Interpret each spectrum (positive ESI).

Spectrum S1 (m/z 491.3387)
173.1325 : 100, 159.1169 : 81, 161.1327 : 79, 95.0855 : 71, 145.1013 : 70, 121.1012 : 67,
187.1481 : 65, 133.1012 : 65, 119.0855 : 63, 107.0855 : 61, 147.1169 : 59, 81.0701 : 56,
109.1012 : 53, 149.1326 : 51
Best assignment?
The ion is C29H47O6+. (p = 0.99). Retention time: 3.6 min.
Peaks: 81.0701 C6H9+ | 95.0855 C7H11+ | 107.0855 C8H11+ | 109.1012 C8H13+ | 119.0855 C9H11+ | 145.1013 C11H13+ | 149.1326 C11H17+ | 159.1169 C12H15+ | 161.1327 C12H17+ | 173.1325 C13H17+ | 187.1481 C14H19+

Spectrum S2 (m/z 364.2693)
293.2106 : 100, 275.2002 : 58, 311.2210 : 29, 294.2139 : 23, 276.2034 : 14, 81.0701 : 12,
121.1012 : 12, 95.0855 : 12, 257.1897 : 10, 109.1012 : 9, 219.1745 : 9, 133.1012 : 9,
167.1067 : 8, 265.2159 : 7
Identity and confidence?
Likely formula C18H34O6 ([M+NH4]+, ion C18H38NO6+). (p = 0.97). Retention time: 3.7 min.
Peaks: 81.0701 C6H9+ | 95.0855 C7H11+ | 109.1012 C8H13+ | 167.1067 C10H15O2+ (C8H23NO4 lost) | 219.1745 C15H23O+ (C3H15NO5 lost) | 265.2159 C17H29O2+ (CH9NO4 lost) | 275.2002 C18H27O2+ (H11NO4 lost) | 293.2106 C18H29O3+ (H9NO3 lost) | 311.2210 C18H31O4+ (2 H2O + NH3 lost)
Ranked candidates for C18H34O6 [M+NH4]+: 0.46 Phloionic acid, O=C(O)CCCCCCCC(O)C(O)CCCCCCCC(=O)O | 0.54 not listed

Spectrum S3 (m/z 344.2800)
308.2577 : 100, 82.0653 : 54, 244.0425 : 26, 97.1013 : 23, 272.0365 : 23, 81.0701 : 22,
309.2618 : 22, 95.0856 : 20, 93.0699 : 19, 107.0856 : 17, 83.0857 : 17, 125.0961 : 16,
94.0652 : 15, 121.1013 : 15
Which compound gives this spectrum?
The ion is C19H38NO4+. (p = 0.99). Retention time: 3.7 min.
Peaks: 81.0701 C6H9+ | 82.0653 C5H8N+ | 83.0857 C6H11+ | 93.0699 C7H9+ | 94.0652 C6H8N+ | 95.0856 C7H11+ | 97.1013 C7H13+ | 107.0856 C8H11+ | 125.0961 C8H13O+ | 308.2577 C19H34NO2+ (2 H2O lost)

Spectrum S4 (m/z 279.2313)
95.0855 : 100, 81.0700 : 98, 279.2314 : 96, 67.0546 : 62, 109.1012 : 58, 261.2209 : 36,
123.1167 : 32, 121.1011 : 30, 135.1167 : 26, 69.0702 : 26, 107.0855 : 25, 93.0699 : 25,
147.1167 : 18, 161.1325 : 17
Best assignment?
The ion is C18H31O2+. (p = 1.00). Retention time: 3.7 min.
Peaks: 67.0546 C5H7+ | 69.0702 C5H9+ | 81.0700 C6H9+ (C12H22O2 lost) | 93.0699 C7H9+ (C11H22O2 lost) | 95.0855 C7H11+ (C11H20O2 lost) | 107.0855 C8H11+ (C10H20O2 lost) | 109.1012 C8H13+ (C10H18O2 lost) | 123.1167 C9H15+ (C9H16O2 lost) | 135.1167 C10H15+ (C8H16O2 lost) | 161.1325 C12H17+ (C6H14O2 lost) | 261.2209 C18H29O+ (H2O lost) | 279.2314 C18H31O2+ (precursor)

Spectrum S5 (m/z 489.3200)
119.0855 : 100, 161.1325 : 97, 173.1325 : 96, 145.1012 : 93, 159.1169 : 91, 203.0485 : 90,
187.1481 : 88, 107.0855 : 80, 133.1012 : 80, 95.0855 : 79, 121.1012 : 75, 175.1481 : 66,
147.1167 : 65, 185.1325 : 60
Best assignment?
The ion is C29H45O6+. (p = 0.99). Retention time: 3.7 min.
Peaks: 95.0855 C7H11+ | 107.0855 C8H11+ | 119.0855 C9H11+ | 145.1012 C11H13+ | 159.1169 C12H15+ | 161.1325 C12H17+ | 173.1325 C13H17+ | 175.1481 C13H19+ | 185.1325 C14H17+ | 187.1481 C14H19+

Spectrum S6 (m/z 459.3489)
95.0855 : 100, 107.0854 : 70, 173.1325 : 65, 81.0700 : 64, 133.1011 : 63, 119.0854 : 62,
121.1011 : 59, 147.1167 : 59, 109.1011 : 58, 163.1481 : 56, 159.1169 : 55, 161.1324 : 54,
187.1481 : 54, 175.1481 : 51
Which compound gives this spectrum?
Likely formula C29H46O4 ([M+H]+, ion C29H47O4+). (p = 0.81). Retention time: 3.7 min.
Peaks: 81.0700 C6H9+ | 95.0855 C7H11+ | 107.0854 C8H11+ | 109.1011 C8H13+ | 119.0854 C9H11+ | 159.1169 C12H15+ | 161.1324 C12H17+ | 163.1481 C12H19+ | 173.1325 C13H17+ | 175.1481 C13H19+ | 187.1481 C14H19+

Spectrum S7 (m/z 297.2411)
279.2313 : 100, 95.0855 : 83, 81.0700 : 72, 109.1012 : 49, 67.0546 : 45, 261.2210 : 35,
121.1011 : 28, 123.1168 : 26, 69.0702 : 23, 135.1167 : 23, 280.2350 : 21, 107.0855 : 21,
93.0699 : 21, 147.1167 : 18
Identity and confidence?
The ion is C18H33O3+. (p = 1.00). Retention time: 3.8 min.
Peaks: 67.0546 C5H7+ | 69.0702 C5H9+ | 81.0700 C6H9+ | 93.0699 C7H9+ | 95.0855 C7H11+ | 107.0855 C8H11+ (C10H22O3 lost) | 109.1012 C8H13+ (C10H20O3 lost) | 123.1168 C9H15+ (C9H18O3 lost) | 135.1167 C10H15+ (C8H18O3 lost) | 261.2210 C18H29O+ (2 H2O lost) | 279.2313 C18H31O2+ (H2O lost)

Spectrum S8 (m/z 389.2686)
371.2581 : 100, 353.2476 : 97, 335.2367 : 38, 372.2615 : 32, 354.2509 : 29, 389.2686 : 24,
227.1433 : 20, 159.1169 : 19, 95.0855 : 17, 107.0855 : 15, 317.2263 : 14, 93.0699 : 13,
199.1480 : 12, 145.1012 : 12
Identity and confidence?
The ion is C24H37O4+. (p = 1.00). Retention time: 3.6 min.
Peaks: 93.0699 C7H9+ | 95.0855 C7H11+ | 107.0855 C8H11+ | 145.1012 C11H13+ | 159.1169 C12H15+ | 199.1480 C15H19+ (C9H18O4 lost) | 227.1433 C16H19O+ (C8H18O3 lost) | 317.2263 C24H29+ (H8O4 lost) | 335.2367 C24H31O+ (3 H2O lost) | 353.2476 C24H33O2+ (2 H2O lost) | 371.2581 C24H35O3+ (H2O lost) | 389.2686 C24H37O4+ (precursor)

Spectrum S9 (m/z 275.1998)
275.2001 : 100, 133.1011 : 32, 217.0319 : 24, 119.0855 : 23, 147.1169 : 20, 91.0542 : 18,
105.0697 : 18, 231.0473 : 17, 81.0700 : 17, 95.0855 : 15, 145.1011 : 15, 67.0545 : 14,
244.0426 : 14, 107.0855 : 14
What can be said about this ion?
The ion is C18H27O2+. (p = 1.00). Retention time: 3.7 min.
Peaks: 67.0545 C5H7+ | 81.0700 C6H9+ (C12H18O2 lost) | 91.0542 C7H7+ (C11H20O2 lost) | 95.0855 C7H11+ (C11H16O2 lost) | 105.0697 C8H9+ (C10H18O2 lost) | 107.0855 C8H11+ (C10H16O2 lost) | 119.0855 C9H11+ (C9H16O2 lost) | 145.1011 C11H13+ (C7H14O2 lost) | 275.2001 C18H27O2+ (precursor)

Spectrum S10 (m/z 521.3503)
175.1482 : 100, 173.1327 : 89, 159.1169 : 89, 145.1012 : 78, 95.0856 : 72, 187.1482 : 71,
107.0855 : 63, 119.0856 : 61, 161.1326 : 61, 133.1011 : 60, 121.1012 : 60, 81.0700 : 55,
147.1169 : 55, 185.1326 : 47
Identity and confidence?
Likely formula C30H48O7 ([M+H]+, ion C30H49O7+). (p = 0.97). Retention time: 3.7 min.
Peaks: 81.0700 C6H9+ | 95.0856 C7H11+ | 107.0855 C8H11+ | 119.0856 C9H11+ | 145.1012 C11H13+ | 159.1169 C12H15+ | 161.1326 C12H17+ | 173.1327 C13H17+ | 175.1482 C13H19+ | 185.1326 C14H17+ | 187.1482 C14H19+

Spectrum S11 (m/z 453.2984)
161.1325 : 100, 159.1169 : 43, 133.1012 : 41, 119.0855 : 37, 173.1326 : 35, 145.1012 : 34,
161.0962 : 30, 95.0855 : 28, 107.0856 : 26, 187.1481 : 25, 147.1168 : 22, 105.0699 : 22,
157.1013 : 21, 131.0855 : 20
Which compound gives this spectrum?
The ion is C29H41O4+. (p = 0.92). Retention time: 3.6 min.
Peaks: 95.0855 C7H11+ | 105.0699 C8H9+ | 107.0856 C8H11+ | 119.0855 C9H11+ | 131.0855 C10H11+ | 145.1012 C11H13+ | 157.1013 C12H13+ | 159.1169 C12H15+ | 161.0962 C11H13O+ | 161.1325 C12H17+ | 173.1326 C13H17+ | 187.1481 C14H19+

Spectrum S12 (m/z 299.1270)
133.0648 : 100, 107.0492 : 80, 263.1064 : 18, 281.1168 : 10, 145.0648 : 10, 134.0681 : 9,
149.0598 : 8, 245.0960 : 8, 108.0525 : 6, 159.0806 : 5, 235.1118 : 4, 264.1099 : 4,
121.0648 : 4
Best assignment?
Neutral formula C18H18O4 ([M+H]+); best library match Enterolactone, SMILES O=C1OCC(Cc2cccc(O)c2)C1Cc1cccc(O)c1. A positional isomer or stereoisomer could give the same spectrum. Retention time: 3.6 min.
Peaks: 107.0492 C7H7O+ (*Cc1cccc(O)c1) | 121.0648 C8H9O+ (C10H10O3 lost) | 133.0648 C9H9O+ (C9H10O3 lost) | 145.0648 C10H9O+ (C8H10O3 lost) | 149.0598 C9H9O2+ (C9H10O2 lost) | 159.0806 C11H11O+ (C7H8O3 lost) | 235.1118 C17H15O+ (CH2O2 + H2O lost) | 245.0960 C18H13O+ (3 H2O lost) | 263.1064 C18H15O2+ (2 H2O lost) | 281.1168 C18H17O3+ (H2O lost)

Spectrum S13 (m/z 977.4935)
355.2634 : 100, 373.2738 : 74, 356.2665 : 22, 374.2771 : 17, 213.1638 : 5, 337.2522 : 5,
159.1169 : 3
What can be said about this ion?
The ion is C48H81O16S2+. (p = 1.00). Retention time: 3.7 min.
Peaks: 213.1638 C16H21+ | 337.2522 C24H33O+ | 355.2634 C24H35O2+ | 373.2738 C24H37O3+
Ranked candidates for C24H40O8S [2M+H]+: 0.13 Cholic acid 3-sulfate, CC(CCC(=O)O)C1CCC2C3C(O)CC4CC(OS(=O)(=O)O)CCC4(C)C3CC(O)C12C | 0.87 not listed

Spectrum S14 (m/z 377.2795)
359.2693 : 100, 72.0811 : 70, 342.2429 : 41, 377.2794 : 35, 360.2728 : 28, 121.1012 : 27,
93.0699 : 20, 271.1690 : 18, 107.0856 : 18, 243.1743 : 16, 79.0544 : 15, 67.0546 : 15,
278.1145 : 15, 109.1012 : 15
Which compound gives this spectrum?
Likely formula C22H36N2O3 ([M+H]+, ion C22H37N2O3+). (p = 0.95). Retention time: 3.7 min.
Peaks: 67.0546 C5H7+ | 72.0811 C4H10N+ | 79.0544 C6H7+ | 93.0699 C7H9+ | 107.0856 C8H11+ | 109.1012 C8H13+ | 243.1743 C17H23O+ (C5H14N2O2 lost) | 342.2429 C22H32NO2+ (H2O + NH3 lost) | 359.2693 C22H35N2O2+ (H2O lost) | 377.2794 C22H37N2O3+ (precursor)

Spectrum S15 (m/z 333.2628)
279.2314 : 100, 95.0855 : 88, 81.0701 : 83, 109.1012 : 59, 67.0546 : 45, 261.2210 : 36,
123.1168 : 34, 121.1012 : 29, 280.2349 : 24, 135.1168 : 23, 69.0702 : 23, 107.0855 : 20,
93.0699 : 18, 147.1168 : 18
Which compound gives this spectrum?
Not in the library, but it fragments like 13,14-dihydro Prostaglandin F1-alpha (CCCCCC(O)CCC1C(O)CC(O)C1CCCCCCC(=O)O) offset by -26.0157 = -C2H2. That gives C18H36O5 ([M+H]+). Probably C2H2 fewer; the site is not known. Treat the relationship as a lead only. Retention time: 3.8 min.
Peaks: 67.0546 C5H7+ | 69.0702 C5H9+ | 81.0701 C6H9+ | 93.0699 C7H9+ | 95.0855 C7H11+ | 107.0855 C8H11+ | 109.1012 C8H13+ | 123.1168 C9H15+ | 135.1168 C10H15+ (C8H22O5 lost) | 261.2210 C18H29O+ (H8O4 lost) | 279.2314 C18H31O2+ (3 H2O lost)

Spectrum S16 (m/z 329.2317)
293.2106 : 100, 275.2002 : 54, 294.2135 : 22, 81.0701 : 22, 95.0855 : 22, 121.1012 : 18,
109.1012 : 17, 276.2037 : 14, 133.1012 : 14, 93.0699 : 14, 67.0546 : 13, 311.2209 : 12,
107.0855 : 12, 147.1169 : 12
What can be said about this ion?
The ion is C18H33O5+. (p = 1.00). Retention time: 3.7 min.
Peaks: 67.0546 C5H7+ | 81.0701 C6H9+ | 93.0699 C7H9+ | 95.0855 C7H11+ | 107.0855 C8H11+ | 109.1012 C8H13+ | 275.2002 C18H27O2+ (3 H2O lost) | 293.2106 C18H29O3+ (2 H2O lost) | 311.2209 C18H31O4+ (H2O lost)

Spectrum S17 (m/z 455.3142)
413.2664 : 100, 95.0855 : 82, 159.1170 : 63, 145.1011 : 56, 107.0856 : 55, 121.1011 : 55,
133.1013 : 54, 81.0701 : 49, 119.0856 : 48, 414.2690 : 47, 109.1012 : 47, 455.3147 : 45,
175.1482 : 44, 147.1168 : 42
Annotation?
The ion is C29H43O4+. (p = 0.98). Retention time: 3.7 min.
Peaks: 81.0701 C6H9+ | 95.0855 C7H11+ | 107.0856 C8H11+ | 109.1012 C8H13+ | 119.0856 C9H11+ | 145.1011 C11H13+ | 159.1170 C12H15+ | 175.1482 C13H19+ | 413.2664 C26H37O4+ (C3H6 lost) | 455.3147 C29H43O4+ (precursor)

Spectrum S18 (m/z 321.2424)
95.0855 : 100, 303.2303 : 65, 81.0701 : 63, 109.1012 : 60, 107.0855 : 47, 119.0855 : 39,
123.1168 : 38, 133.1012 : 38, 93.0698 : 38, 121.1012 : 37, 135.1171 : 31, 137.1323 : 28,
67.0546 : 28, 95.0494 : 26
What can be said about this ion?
The ion is C20H33O3+. (p = 1.00). Retention time: 3.6 min.
Peaks: 67.0546 C5H7+ | 81.0701 C6H9+ | 93.0698 C7H9+ | 95.0494 C6H7O+ | 95.0855 C7H11+ | 107.0855 C8H11+ | 109.1012 C8H13+ | 119.0855 C9H11+ | 123.1168 C9H15+ (C11H18O3 lost) | 135.1171 C10H15+ (C10H18O3 lost) | 137.1323 C10H17+ (C10H16O3 lost) | 303.2303 C20H31O2+ (H2O lost)

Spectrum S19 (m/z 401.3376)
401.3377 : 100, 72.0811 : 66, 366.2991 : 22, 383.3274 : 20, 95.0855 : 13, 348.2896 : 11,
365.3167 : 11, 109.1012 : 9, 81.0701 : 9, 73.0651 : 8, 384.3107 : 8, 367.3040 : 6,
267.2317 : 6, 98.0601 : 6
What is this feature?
Likely formula C22H44N2O4 ([M+H]+, ion C22H45N2O4+). (p = 0.97). Retention time: 3.6 min.
Peaks: 72.0811 C4H10N+ | 73.0651 C4H9O+ | 81.0701 C6H9+ | 95.0855 C7H11+ | 98.0601 C5H8NO+ | 109.1012 C8H13+ | 267.2317 C17H31O2+ (C5H14N2O2 lost) | 348.2896 C22H38NO2+ (2 H2O + NH3 lost) | 365.3167 C22H41N2O2+ (2 H2O lost) | 366.2991 C22H40NO3+ (H2O + NH3 lost) | 383.3274 C22H43N2O3+ (H2O lost) | 384.3107 C22H42NO4+ (NH3 lost) | 401.3377 C22H45N2O4+ (precursor)

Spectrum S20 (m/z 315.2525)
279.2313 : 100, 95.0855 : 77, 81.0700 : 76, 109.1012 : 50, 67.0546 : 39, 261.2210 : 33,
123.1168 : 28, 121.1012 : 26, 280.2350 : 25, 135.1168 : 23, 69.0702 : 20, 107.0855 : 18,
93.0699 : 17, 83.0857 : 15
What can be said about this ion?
Likely formula C18H34O4 ([M+H]+, ion C18H35O4+). (p = 0.80). Retention time: 3.7 min.
Peaks: 67.0546 C5H7+ | 69.0702 C5H9+ | 81.0700 C6H9+ | 83.0857 C6H11+ | 93.0699 C7H9+ | 95.0855 C7H11+ | 107.0855 C8H11+ | 109.1012 C8H13+ | 123.1168 C9H15+ (C9H20O4 lost) | 135.1168 C10H15+ (C8H20O4 lost) | 261.2210 C18H29O+ (3 H2O lost) | 279.2313 C18H31O2+ (2 H2O lost)
Ranked candidates for C18H34O4 [M+H]+: 0.10 18-hydroxy-(9,10)-epoxy-octadecanoate, O=C(O)CCCCCCCC1OC1CCCCCCCCO | 0.90 not listed

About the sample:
Organism or sample type: Mus musculus
Instrument: Q Exactive
Study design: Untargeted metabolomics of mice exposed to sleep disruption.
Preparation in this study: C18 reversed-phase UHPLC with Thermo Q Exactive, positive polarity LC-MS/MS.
Sample metadata: method: C18 reversed-phase UHPLC, positive mode, Q Exactive; strain: C57BL/6N; treatment: sleep disruption (group not specified)
Study: ONR MouseStudy
Keywords: Sleep disruption
